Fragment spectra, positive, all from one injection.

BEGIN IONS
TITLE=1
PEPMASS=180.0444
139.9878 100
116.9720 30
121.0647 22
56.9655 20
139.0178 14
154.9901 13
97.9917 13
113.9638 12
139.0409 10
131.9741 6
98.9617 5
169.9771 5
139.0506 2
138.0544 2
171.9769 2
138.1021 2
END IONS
Not annotated. Elutes at 25.8 min.

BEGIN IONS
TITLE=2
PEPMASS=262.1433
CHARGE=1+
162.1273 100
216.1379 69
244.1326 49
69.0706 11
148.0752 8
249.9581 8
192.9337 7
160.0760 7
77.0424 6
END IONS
Likely formula C15H19NO3 ([M+H]+, ion C15H20NO3+). Likely class: Benzene and substituted derivatives. (p = 0.96). Elutes at 26.0 min.
Peaks:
  m/z 69.0706 C5H9+
  m/z 148.0752 C9H10NO+
  m/z 160.0760 C10H10NO+
  m/z 162.1273 C11H16N+
  m/z 216.1379 C14H18NO+ (loss of CH2O2)
  m/z 244.1326 C15H18NO2+ (loss of H2O)
Chance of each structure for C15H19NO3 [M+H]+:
  0.30 4-(4-cyclopentylanilino)-4-oxobutanoic acid, O=C(O)CCC(=O)Nc1ccc(C2CCCC2)cc1
  0.70 something else

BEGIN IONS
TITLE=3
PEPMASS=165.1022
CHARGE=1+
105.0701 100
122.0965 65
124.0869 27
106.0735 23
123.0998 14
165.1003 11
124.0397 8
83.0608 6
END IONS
Composition C9H13N2O+; not identified further. (p = 1.00). Elutes at 26.5 min.
Peaks:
  m/z 83.0608 C4H7N2+ (loss of C5H6O)
  m/z 105.0701 C8H9+ (loss of CH4N2O)
  m/z 122.0965 C8H12N+ (loss of HNCO)
  m/z 165.1003 C9H13N2O+ (precursor)
Chance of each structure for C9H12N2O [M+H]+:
  0.15 Phenethylurea, NC(=O)NCCc1ccccc1
  0.85 something else

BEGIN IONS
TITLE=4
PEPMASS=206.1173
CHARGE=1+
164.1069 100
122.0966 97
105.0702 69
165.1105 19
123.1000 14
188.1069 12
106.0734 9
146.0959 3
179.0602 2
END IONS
Likely formula C12H15NO2 ([M+H]+, ion C12H16NO2+). (p = 0.99). Elutes at 26.4 min.
Peaks:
  m/z 105.0702 C8H9+
  m/z 122.0966 C8H12N+ (loss of C4H4O2)
  m/z 164.1069 C10H14NO+ (loss of C2H2O)
  m/z 188.1069 C12H14NO+ (loss of H2O)

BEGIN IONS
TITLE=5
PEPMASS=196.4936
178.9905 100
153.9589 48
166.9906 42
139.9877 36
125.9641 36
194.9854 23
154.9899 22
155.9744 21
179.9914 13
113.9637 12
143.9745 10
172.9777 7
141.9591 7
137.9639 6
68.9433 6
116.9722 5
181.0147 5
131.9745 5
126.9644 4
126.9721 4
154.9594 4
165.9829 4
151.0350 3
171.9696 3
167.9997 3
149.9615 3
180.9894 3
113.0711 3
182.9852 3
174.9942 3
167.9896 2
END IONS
Unassigned. Elutes at 25.5 min.

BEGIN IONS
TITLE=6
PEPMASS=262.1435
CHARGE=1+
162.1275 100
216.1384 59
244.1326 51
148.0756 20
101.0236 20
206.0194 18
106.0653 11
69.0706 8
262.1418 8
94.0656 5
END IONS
Likely formula C15H19NO3 ([M+H]+, ion C15H20NO3+). Likely class: Benzene and substituted derivatives. (p = 0.97). Elutes at 26.2 min.
Peaks:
  m/z 69.0706 C5H9+
  m/z 94.0656 C6H8N+
  m/z 101.0236 C4H5O3+
  m/z 106.0653 C7H8N+
  m/z 148.0756 C9H10NO+
  m/z 162.1275 C11H16N+
  m/z 216.1384 C14H18NO+ (loss of CH2O2)
  m/z 244.1326 C15H18NO2+ (loss of H2O)
  m/z 262.1418 C15H20NO3+ (precursor)
Chance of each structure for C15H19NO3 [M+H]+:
  0.30 4-(4-cyclopentylanilino)-4-oxobutanoic acid, O=C(O)CCC(=O)Nc1ccc(C2CCCC2)cc1
  0.70 something else

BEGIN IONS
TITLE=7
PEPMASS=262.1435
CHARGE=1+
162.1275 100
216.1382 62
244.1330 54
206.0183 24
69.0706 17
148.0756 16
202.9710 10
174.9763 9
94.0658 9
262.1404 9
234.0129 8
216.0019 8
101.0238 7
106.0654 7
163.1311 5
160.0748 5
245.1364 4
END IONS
Likely formula C15H19NO3 ([M+H]+, ion C15H20NO3+). (p = 0.96). Elutes at 26.4 min.
Peaks:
  m/z 69.0706 C5H9+
  m/z 94.0658 C6H8N+
  m/z 101.0238 C4H5O3+
  m/z 106.0654 C7H8N+
  m/z 148.0756 C9H10NO+
  m/z 160.0748 C10H10NO+
  m/z 162.1275 C11H16N+
  m/z 216.1382 C14H18NO+ (loss of CH2O2)
  m/z 244.1330 C15H18NO2+ (loss of H2O)
Chance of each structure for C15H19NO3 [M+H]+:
  0.30 4-(4-cyclopentylanilino)-4-oxobutanoic acid, O=C(O)CCC(=O)Nc1ccc(C2CCCC2)cc1
  0.70 something else

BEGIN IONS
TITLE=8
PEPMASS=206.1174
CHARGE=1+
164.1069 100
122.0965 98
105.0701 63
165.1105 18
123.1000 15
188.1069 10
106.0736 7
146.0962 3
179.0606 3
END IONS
Likely formula C12H15NO2 ([M+H]+, ion C12H16NO2+). (p = 0.99). Elutes at 26.2 min.
Peaks:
  m/z 105.0701 C8H9+
  m/z 122.0965 C8H12N+ (loss of C4H4O2)
  m/z 164.1069 C10H14NO+ (loss of C2H2O)
  m/z 188.1069 C12H14NO+ (loss of H2O)

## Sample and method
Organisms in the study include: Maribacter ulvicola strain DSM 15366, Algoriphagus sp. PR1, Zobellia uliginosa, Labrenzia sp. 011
Study design: Marine bacteria were cultured in marine broth and extracted by solid-phase extraction with stepwise methanol elution (20, 50, 100%). The data are for metabolite profiling of the extracts, with no defined comparison.
Extract: SPE with methanol steps (20, 50, 100%)
Medium: marine broth
Project: SPE extracts of four marine bacteria cultured in marine broth
Accession: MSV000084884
